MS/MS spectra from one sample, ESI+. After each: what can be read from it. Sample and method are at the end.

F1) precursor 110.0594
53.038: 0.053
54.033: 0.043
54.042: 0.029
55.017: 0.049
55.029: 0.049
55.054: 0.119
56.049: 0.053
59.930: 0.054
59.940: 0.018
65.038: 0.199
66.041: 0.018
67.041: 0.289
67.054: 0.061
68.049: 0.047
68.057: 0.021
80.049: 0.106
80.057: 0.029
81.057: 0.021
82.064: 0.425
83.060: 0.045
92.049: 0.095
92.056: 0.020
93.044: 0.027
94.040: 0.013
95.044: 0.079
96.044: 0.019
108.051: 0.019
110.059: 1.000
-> The ion is C6H8NO+. RT 3.1 min.
Peaks: 110.059 = precursor; 96.044 = C5H6NO+; 92.049 = C6H6N+; 82.064 = C5H8N+; 80.049 = C5H6N+; 68.049 = C4H6N+; 67.054 = C5H7+; 65.038 = C5H5+; 56.049 = C3H6N+; 55.054 = C4H7+; 55.017 = C3H3O+; 54.033 = C3H4N+; 53.038 = C4H5+

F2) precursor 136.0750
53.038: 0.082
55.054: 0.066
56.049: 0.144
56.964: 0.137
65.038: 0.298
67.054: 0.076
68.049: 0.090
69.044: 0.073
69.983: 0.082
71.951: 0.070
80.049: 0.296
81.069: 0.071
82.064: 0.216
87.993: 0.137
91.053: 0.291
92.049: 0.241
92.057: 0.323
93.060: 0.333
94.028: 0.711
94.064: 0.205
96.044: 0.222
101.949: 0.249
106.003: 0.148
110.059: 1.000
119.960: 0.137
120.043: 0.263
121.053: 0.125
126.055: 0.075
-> The ion is C8H10NO+. RT 3.1 min.
Peaks: 120.043 = C7H6NO+; 110.059 = C6H8NO+; 96.044 = C5H6NO+; 94.064 = C6H8N+; 94.028 = C5H4NO+; 92.049 = C6H6N+; 91.053 = C7H7+; 82.064 = C5H8N+; 81.069 = C6H9+; 80.049 = C5H6N+; 68.049 = C4H6N+; 67.054 = C5H7+; 65.038 = C5H5+; 56.049 = C3H6N+; 55.054 = C4H7+; 53.038 = C4H5+

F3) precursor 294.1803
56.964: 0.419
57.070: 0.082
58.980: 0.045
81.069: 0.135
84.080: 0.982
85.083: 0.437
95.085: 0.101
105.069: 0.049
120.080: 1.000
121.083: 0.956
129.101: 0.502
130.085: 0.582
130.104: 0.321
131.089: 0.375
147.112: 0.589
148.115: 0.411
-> Likely formula C15H23N3O3 ([M+H]+, ion C15H24N3O3+). Class: Carboxylic acids and derivatives. RT 3.1 min.
Peaks: 147.112 = C6H15N2O2+; 130.085 = C6H12NO2+; 129.101 = C6H13N2O+; 120.080 = C8H10N+; 105.069 = C8H9+; 95.085 = C7H11+; 84.080 = C5H10N+; 81.069 = C6H9+; 57.070 = C4H9+
Ranked candidates for C15H23N3O3 [M+H]+: phenylalanyllysine, NCCCCC(NC(=O)C(N)Cc1ccccc1)C(=O)O (0.45); Lysylphenylalanine, NCCCCC(N)C(=O)NC(Cc1ccccc1)C(=O)O (0.22); something else (0.33)

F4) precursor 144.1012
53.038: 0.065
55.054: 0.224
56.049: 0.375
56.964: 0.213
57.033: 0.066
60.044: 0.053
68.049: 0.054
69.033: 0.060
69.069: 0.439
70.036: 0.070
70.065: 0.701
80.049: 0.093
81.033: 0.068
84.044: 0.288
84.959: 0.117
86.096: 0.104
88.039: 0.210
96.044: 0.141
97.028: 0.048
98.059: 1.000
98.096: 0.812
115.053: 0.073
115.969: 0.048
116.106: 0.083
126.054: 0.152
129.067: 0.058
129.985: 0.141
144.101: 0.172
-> The ion is C7H14NO2+. RT 3.2 min.
Peaks: 144.101 = precursor; 116.106 = C6H14NO+; 98.096 = C6H12N+; 98.059 = C5H8NO+; 96.044 = C5H6NO+; 88.039 = C3H6NO2+; 86.096 = C5H12N+; 84.044 = C4H6NO+; 81.033 = C5H5O+; 80.049 = C5H6N+; 70.065 = C4H8N+; 69.069 = C5H9+; 69.033 = C4H5O+; 68.049 = C4H6N+; 60.044 = C2H6NO+; 57.033 = C3H5O+; 56.049 = C3H6N+; 55.054 = C4H7+; 53.038 = C4H5+

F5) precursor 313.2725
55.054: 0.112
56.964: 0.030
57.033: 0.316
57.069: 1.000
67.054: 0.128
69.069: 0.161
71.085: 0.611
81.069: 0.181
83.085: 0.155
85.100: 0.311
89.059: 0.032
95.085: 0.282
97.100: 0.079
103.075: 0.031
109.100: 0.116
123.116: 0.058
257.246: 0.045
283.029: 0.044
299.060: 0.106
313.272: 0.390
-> Lipid MG 16:0 (C19H38O4, [M+H-H2O]+); chains and positions are not fixed. RT 3.2 min.
Peaks: 313.272 = precursor; 257.246 = C16H33O2+; 123.116 = C9H15+; 109.100 = C8H13+; 97.100 = C7H13+; 95.085 = C7H11+; 85.100 = C6H13+; 83.085 = C6H11+; 81.069 = C6H9+; 71.085 = C5H11+; 69.069 = C5H9+; 67.054 = C5H7+; 57.069 = C4H9+; 57.033 = C3H5O+; 55.054 = C4H7+

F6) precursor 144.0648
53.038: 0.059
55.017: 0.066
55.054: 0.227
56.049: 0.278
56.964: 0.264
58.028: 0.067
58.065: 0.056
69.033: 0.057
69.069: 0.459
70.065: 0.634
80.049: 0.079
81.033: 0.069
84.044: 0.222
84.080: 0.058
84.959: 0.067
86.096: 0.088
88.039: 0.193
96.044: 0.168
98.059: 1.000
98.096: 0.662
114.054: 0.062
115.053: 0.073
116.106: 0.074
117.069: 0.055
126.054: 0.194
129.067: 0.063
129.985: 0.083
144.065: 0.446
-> The ion is C6H10NO3+. Possibly formed in the source. RT 3.1 min.
Peaks: 144.065 = precursor; 126.054 = C6H8NO2+; 114.054 = C5H8NO2+; 98.059 = C5H8NO+; 96.044 = C5H6NO+; 88.039 = C3H6NO2+; 84.044 = C4H6NO+; 81.033 = C5H5O+; 80.049 = C5H6N+; 70.065 = C4H8N+; 69.069 = C5H9+; 69.033 = C4H5O+; 58.065 = C3H8N+; 58.028 = C2H4NO+; 56.049 = C3H6N+; 55.054 = C4H7+; 55.017 = C3H3O+; 53.038 = C4H5+

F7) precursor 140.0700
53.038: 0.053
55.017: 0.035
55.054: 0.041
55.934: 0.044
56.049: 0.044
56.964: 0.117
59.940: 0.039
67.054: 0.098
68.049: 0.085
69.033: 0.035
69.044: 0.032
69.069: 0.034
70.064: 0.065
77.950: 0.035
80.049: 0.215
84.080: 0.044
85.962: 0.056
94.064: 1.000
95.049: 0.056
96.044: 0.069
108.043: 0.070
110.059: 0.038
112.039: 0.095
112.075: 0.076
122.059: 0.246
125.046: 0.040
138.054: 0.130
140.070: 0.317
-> The ion is C7H10NO2+. RT 3.1 min.
Peaks: 140.070 = precursor; 122.059 = C7H8NO+; 112.075 = C6H10NO+; 112.039 = C5H6NO2+; 108.043 = C6H6NO+; 96.044 = C5H6NO+; 95.049 = C6H7O+; 94.064 = C6H8N+; 84.080 = C5H10N+; 80.049 = C5H6N+; 70.064 = C4H8N+; 68.049 = C4H6N+; 67.054 = C5H7+; 56.049 = C3H6N+; 55.054 = C4H7+; 53.038 = C4H5+
Ranked candidates: deferiprone, Cc1c(O)c(=O)ccn1C as [M+H]+ (0.07); 5-(hydroxymethyl)-1-methylpyrrole-2-carbaldehyde, Cn1c(C=O)ccc1CO as [M+H]+ (0.06); 1,4-dimethylpyridin-1-ium-2,3-diol, Cc1cc[n+](C)c(O)c1O as [M+H]+ (0.03); something else (0.84)

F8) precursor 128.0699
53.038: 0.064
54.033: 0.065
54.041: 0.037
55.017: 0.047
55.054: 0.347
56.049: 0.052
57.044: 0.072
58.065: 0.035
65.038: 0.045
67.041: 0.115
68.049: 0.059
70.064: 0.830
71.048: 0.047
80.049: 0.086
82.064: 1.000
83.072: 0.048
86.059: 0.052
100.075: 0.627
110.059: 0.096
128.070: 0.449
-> The ion is C6H10NO2+. RT 3.2 min.
Peaks: 128.070 = precursor; 110.059 = C6H8NO+; 100.075 = C5H10NO+; 86.059 = C4H8NO+; 82.064 = C5H8N+; 80.049 = C5H6N+; 71.048 = C4H7O+; 70.064 = C4H8N+; 68.049 = C4H6N+; 65.038 = C5H5+; 56.049 = C3H6N+; 55.054 = C4H7+; 55.017 = C3H3O+; 54.033 = C3H4N+; 53.038 = C4H5+

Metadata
Source: Homo sapiens
Mass spectrometer: Orbitrap Fusion Lumos
Method: C18 HSS T3, positive mode
Material: plasma (NIST RM 8231 suite)
Extract: cold ethanol protein precipitation
Group: suite 3 material A
Title: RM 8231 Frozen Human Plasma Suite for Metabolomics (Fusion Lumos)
